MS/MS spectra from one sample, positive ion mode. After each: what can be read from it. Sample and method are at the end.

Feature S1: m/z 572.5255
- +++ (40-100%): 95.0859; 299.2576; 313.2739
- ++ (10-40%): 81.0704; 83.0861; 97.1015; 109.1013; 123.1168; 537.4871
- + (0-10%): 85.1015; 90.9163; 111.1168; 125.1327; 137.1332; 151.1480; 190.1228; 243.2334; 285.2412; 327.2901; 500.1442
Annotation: [M+NH4]+ of DG 15:0_16:0, C34H66O5 (rule-based lipid annotation). RT 9.8 min.
Annotated peaks: 81.0704 C6H9+ | 83.0861 C6H11+ | 85.1015 C6H13+ | 95.0859 C7H11+ | 97.1015 C7H13+ | 109.1013 C8H13+ | 111.1168 C8H15+ | 123.1168 C9H15+ | 125.1327 C9H17+ | 137.1332 C10H17+ | 190.1228 C12H16NO+ | 299.2576 C18H35O3+ | 313.2739 C19H37O3+ | 327.2901 C20H39O3+ | 537.4871 C34H65O4+

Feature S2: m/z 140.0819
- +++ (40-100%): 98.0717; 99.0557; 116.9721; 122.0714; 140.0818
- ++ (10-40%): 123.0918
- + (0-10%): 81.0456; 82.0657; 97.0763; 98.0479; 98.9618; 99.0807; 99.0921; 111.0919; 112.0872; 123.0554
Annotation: Ion formula C6H10N3O+; adduct and structure open. Class: Organonitrogen compounds. RT 9.8 min.
Annotated peaks: 82.0657 C5H8N+ | 97.0763 C5H9N2+ | 98.0717 C4H8N3+ | 99.0557 C4H7N2O+ | 122.0714 C6H8N3+ | 123.0554 C6H7N2O+ | 140.0818 precursor

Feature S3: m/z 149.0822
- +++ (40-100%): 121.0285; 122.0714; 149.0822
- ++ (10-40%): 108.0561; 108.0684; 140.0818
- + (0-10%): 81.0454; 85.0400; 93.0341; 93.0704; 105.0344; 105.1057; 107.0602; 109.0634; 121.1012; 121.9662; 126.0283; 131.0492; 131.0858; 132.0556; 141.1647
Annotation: Ion formula C7H9N4+; adduct and structure open. RT 9.8 min.
Annotated peaks: 81.0454 C4H5N2+ | 107.0602 C6H7N2+ | 108.0561 C5H6N3+ | 108.0684 C6H8N2+• | 122.0714 C6H8N3+ | 132.0556 C7H6N3+ | 149.0822 precursor

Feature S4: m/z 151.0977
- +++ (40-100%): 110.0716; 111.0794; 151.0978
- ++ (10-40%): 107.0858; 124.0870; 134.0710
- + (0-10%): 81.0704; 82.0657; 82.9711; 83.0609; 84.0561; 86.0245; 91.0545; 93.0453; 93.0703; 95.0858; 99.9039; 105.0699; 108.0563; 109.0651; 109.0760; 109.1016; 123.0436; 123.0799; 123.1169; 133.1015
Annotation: Ion formula C7H11N4+; adduct and structure open. RT 9.8 min.
Annotated peaks: 83.0609 C4H7N2+ | 84.0561 C3H6N3+ | 109.0760 C6H9N2+ | 110.0716 C5H8N3+ | 124.0870 C6H10N3+ | 134.0710 C7H8N3+ | 151.0978 precursor

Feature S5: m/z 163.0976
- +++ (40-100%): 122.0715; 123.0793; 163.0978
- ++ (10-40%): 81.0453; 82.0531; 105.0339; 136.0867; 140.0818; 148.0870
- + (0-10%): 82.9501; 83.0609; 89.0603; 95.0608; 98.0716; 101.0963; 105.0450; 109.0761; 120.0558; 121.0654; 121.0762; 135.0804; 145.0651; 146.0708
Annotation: Ion formula C8H11N4+; adduct and structure open. RT 9.8 min.
Annotated peaks: 81.0453 C4H5N2+ | 95.0608 C5H7N2+ | 98.0716 C4H8N3+ | 105.0450 C6H5N2+ | 109.0761 C6H9N2+ | 121.0762 C7H9N2+ | 122.0715 C6H8N3+ | 123.0793 C6H9N3+• | 136.0867 C7H10N3+ | 146.0708 C8H8N3+ | 163.0978 precursor

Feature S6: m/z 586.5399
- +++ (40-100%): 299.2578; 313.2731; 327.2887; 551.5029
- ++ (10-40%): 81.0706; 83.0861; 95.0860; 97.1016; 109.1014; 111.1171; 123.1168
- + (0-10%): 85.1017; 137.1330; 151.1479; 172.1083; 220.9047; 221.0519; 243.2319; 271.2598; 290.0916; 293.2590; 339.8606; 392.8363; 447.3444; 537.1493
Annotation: Lipid: DG 32:0 (C35H68O5, [M+NH4]+). Sum composition; the individual chains are not resolved. RT 9.9 min.
Annotated peaks: 81.0706 C6H9+ | 83.0861 C6H11+ | 85.1017 C6H13+ | 95.0860 C7H11+ | 97.1016 C7H13+ | 109.1014 C8H13+ | 111.1171 C8H15+ | 123.1168 C9H15+ | 151.1479 C11H19+ | 299.2578 C18H35O3+ | 313.2731 C19H37O3+ | 551.5029 C35H67O4+

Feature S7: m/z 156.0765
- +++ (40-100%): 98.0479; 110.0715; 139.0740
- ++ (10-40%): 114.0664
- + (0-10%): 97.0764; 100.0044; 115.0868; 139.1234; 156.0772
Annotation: Likely formula C6H9N3O2 ([M+H]+, ion C6H10N3O2+). RT 10.1 min.
Annotated peaks: 97.0764 C5H9N2+ | 110.0715 C5H8N3+ | 114.0664 C4H8N3O+ | 139.0740 C6H9N3O+• | 156.0772 precursor
Structure candidates for C6H9N3O2 [M+H]+, most likely first: 0.10 1-hydroxy-4-methoxy-6-methylpyrimidin-2-imine, COc1cc(C)n(O)c(=N)n1 | 0.90 not listed

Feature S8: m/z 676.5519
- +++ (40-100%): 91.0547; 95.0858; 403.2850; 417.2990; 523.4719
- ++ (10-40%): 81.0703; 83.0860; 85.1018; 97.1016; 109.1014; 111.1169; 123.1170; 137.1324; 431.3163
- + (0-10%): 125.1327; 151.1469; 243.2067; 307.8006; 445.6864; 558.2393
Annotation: Likely formula C41H70O6 ([M+NH4]+, ion C41H74NO6+). Class: Glycerolipids. RT 10.1 min.
Annotated peaks: 81.0703 C6H9+ | 83.0860 C6H11+ | 85.1018 C6H13+ | 91.0547 C7H7+ | 95.0858 C7H11+ | 97.1016 C7H13+ | 109.1014 C8H13+ | 111.1169 C8H15+ | 123.1170 C9H15+ | 137.1324 C10H17+ | 403.2850 C25H39O4+ | 431.3163 C27H43O4+ | 523.4719 C33H63O4+

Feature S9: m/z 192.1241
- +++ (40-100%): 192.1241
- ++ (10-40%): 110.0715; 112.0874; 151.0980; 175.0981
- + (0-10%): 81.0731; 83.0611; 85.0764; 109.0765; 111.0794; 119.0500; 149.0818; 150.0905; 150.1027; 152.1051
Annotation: Ion formula C9H14N5+; adduct and structure open. RT 10.2 min.
Annotated peaks: 83.0611 C4H7N2+ | 85.0764 C4H9N2+ | 109.0765 C6H9N2+ | 110.0715 C5H8N3+ | 112.0874 C5H10N3+ | 149.0818 C7H9N4+ | 150.0905 C7H10N4+• | 150.1027 C8H12N3+ | 151.0980 C7H11N4+ | 152.1051 C7H12N4+• | 175.0981 C9H11N4+ | 192.1241 precursor

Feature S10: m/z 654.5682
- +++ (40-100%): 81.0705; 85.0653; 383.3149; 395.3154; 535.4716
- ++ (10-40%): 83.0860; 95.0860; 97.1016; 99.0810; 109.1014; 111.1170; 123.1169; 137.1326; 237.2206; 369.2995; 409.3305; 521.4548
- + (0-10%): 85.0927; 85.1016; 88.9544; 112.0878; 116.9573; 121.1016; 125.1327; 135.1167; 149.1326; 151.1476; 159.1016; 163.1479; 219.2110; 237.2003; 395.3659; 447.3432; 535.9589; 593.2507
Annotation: Lipid: TG 36:1 (C39H72O6, [M+NH4]+). Only the total of carbons and double bonds is known. RT 10.2 min.
Annotated peaks: 81.0705 C6H9+ | 83.0860 C6H11+ | 85.0653 C5H9O+ | 85.1016 C6H13+ | 95.0860 C7H11+ | 97.1016 C7H13+ | 99.0810 C6H11O+ | 109.1014 C8H13+ | 111.1170 C8H15+ | 121.1016 C9H13+ | 123.1169 C9H15+ | 125.1327 C9H17+ | 135.1167 C10H15+ | 137.1326 C10H17+ | 149.1326 C11H17+ | 369.2995 C22H41O4+ | 383.3149 C23H43O4+ | 395.3154 C24H43O4+ | 409.3305 C25H45O4+ | 535.4716 C34H63O4+

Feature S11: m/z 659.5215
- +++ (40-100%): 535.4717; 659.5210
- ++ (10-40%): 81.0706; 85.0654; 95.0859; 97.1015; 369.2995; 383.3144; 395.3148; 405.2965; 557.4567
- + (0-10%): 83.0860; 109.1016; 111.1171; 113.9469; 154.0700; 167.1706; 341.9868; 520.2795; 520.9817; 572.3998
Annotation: Likely formula C39H72O6 ([M+Na]+, ion C39H72NaO6+). Class: Glycerolipids. RT 10.3 min.
Annotated peaks: 81.0706 C6H9+ | 83.0860 C6H11+ | 85.0654 C5H9O+ | 95.0859 C7H11+ | 97.1015 C7H13+ | 109.1016 C8H13+ | 111.1171 C8H15+ | 383.3144 C21H44NaO4+ | 659.5210 precursor

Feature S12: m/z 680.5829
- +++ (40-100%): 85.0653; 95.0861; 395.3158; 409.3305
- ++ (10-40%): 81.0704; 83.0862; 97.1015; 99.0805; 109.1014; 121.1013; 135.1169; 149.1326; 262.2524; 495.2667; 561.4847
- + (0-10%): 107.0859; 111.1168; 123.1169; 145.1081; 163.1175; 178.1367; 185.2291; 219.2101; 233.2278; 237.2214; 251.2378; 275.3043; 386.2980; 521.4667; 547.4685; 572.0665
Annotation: Likely formula C41H74O6 ([M+NH4]+, ion C41H78NO6+). RT 10.4 min.
Annotated peaks: 81.0704 C6H9+ | 83.0862 C6H11+ | 85.0653 C5H9O+ | 95.0861 C7H11+ | 97.1015 C7H13+ | 99.0805 C6H11O+ | 107.0859 C8H11+ | 109.1014 C8H13+ | 111.1168 C8H15+ | 121.1013 C9H13+ | 123.1169 C9H15+ | 135.1169 C10H15+ | 149.1326 C11H17+ | 233.2278 C17H29+ | 237.2214 C16H29O+ | 251.2378 C17H31O+ | 395.3158 C24H43O4+ | 409.3305 C25H45O4+

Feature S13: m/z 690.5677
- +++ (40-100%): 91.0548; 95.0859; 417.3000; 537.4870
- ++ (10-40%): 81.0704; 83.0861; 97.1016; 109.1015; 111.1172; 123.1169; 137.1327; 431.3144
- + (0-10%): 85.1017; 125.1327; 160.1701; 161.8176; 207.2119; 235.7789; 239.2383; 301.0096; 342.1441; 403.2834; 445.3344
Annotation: Likely formula C42H72O6 ([M+NH4]+, ion C42H76NO6+). RT 10.6 min.
Annotated peaks: 81.0704 C6H9+ | 83.0861 C6H11+ | 85.1017 C6H13+ | 91.0548 C7H7+ | 95.0859 C7H11+ | 97.1016 C7H13+ | 109.1015 C8H13+ | 111.1172 C8H15+ | 123.1169 C9H15+ | 137.1327 C10H17+ | 417.3000 C26H41O4+ | 537.4870 C34H65O4+
Structure candidates for C42H72O6 [M+NH4]+, most likely first: 0.10 CCCCCCCCCCCCCCCC(=O)OCC(COC(=O)Cc1ccccc1)OC(=O)CCCCCCCCCCCCCC (in silico) | 0.05 CCCCCCCCCCCCCCCC(=O)OC(COC(=O)CCCCCCCCCCCCCC)COC(=O)Cc1ccccc1 (in silico) | 0.85 not listed

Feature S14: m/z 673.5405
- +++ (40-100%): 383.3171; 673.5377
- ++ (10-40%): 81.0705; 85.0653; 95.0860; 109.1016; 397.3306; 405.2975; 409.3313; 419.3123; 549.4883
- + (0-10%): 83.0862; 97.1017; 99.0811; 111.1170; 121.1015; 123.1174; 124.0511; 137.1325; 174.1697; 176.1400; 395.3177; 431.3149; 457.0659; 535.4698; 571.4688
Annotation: Ion formula C42H73O6+; adduct and structure open. This ion alone may not settle the call. RT 10.6 min.
Annotated peaks: 81.0705 C6H9+ | 83.0862 C6H11+ | 85.0653 C5H9O+ | 95.0860 C7H11+ | 97.1017 C7H13+ | 99.0811 C6H11O+ | 109.1016 C8H13+ | 111.1170 C8H15+ | 121.1015 C9H13+ | 123.1174 C9H15+ | 137.1325 C10H17+ | 383.3171 C23H43O4+ | 395.3177 C24H43O4+ | 397.3306 C24H45O4+ | 409.3313 C25H45O4+ | 431.3149 C27H43O4+ | 549.4883 C35H65O4+ | 673.5377 precursor

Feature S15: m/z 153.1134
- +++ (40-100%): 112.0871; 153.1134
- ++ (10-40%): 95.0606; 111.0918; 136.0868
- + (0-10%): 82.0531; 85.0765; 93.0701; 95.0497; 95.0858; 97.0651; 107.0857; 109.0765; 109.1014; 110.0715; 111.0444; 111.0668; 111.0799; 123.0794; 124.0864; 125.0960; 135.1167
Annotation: Ion formula C7H13N4+; adduct and structure open. RT 10.7 min.
Annotated peaks: 85.0765 C4H9N2+ | 95.0606 C5H7N2+ | 110.0715 C5H8N3+ | 111.0918 C6H11N2+ | 112.0871 C5H10N3+ | 136.0868 C7H10N3+ | 153.1134 precursor

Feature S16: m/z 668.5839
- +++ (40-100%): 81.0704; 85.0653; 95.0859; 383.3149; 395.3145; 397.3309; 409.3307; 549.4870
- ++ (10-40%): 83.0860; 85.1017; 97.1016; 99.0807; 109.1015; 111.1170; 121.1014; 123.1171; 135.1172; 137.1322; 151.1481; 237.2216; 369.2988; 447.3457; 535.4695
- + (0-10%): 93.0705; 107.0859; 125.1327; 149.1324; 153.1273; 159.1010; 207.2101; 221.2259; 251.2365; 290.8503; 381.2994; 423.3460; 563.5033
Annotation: Level 3: TG 37:1 | C40H74O6 | [M+NH4]+. RT 10.8 min.
Annotated peaks: 81.0704 C6H9+ | 83.0860 C6H11+ | 85.0653 C5H9O+ | 85.1017 C6H13+ | 93.0705 C7H9+ | 95.0859 C7H11+ | 97.1016 C7H13+ | 99.0807 C6H11O+ | 109.1015 C8H13+ | 111.1170 C8H15+ | 121.1014 C9H13+ | 123.1171 C9H15+ | 125.1327 C9H17+ | 135.1172 C10H15+ | 137.1322 C10H17+ | 149.1324 C11H17+ | 151.1481 C11H19+ | 237.2216 C16H29O+ | 251.2365 C17H31O+ | 383.3149 C23H43O4+ | 397.3309 C24H45O4+ | 409.3307 C25H45O4+ | 549.4870 C35H65O4+ | 563.5033 C36H67O4+

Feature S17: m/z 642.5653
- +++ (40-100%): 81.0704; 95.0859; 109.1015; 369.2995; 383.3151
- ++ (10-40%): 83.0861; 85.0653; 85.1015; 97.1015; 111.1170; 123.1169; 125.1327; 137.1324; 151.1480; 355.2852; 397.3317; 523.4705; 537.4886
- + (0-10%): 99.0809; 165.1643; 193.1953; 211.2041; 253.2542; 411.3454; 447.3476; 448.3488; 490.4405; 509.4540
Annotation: [M+NH4]+ of TG 35:0, C38H72O6 (rule-based lipid annotation). Sum composition; the individual chains are not resolved. RT 10.8 min.
Annotated peaks: 81.0704 C6H9+ | 83.0861 C6H11+ | 85.0653 C5H9O+ | 85.1015 C6H13+ | 95.0859 C7H11+ | 97.1015 C7H13+ | 109.1015 C8H13+ | 111.1170 C8H15+ | 123.1169 C9H15+ | 125.1327 C9H17+ | 137.1324 C10H17+ | 151.1480 C11H19+ | 355.2852 C21H39O4+ | 369.2995 C22H41O4+ | 383.3151 C23H43O4+ | 397.3317 C24H45O4+ | 537.4886 C34H65O4+

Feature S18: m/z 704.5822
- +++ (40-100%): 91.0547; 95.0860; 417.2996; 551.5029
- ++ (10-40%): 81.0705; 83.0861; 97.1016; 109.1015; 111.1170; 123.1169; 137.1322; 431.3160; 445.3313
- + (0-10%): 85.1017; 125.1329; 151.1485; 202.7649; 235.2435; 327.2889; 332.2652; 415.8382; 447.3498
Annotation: Likely formula C43H74O6 ([M+NH4]+, ion C43H78NO6+). Class: Glycerolipids. RT 10.8 min.
Annotated peaks: 81.0705 C6H9+ | 83.0861 C6H11+ | 85.1017 C6H13+ | 91.0547 C7H7+ | 95.0860 C7H11+ | 97.1016 C7H13+ | 109.1015 C8H13+ | 111.1170 C8H15+ | 123.1169 C9H15+ | 137.1322 C10H17+ | 151.1485 C11H19+ | 417.2996 C26H41O4+ | 431.3160 C27H43O4+ | 445.3313 C28H45O4+ | 551.5029 C35H67O4+
Structure candidates for C43H74O6 [M+NH4]+, most likely first: 0.29 CCCCCCCCCCCCCCCC(=O)OCC(COC(=O)CCCCCCCCCCCCCCC)OC(=O)Cc1ccccc1 | 0.09 CCCCCCCCCCCCCCCC(=O)OCC(COC(=O)Cc1ccccc1)OC(=O)CCCCCCCCCCCCCCC (in silico) | 0.62 not listed

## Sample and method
Source: Streptomyces albus
Mass spectrometer: Q Exactive
Preparation in this study: Grown on ISP2 agar 6 days; extracted with butanol or methanol; Q Exactive LC-MS/MS.
Sample: medium: ISP2 agar; strain: J1074; time: 6 days
Study: Streptomyces albus J1074
Repository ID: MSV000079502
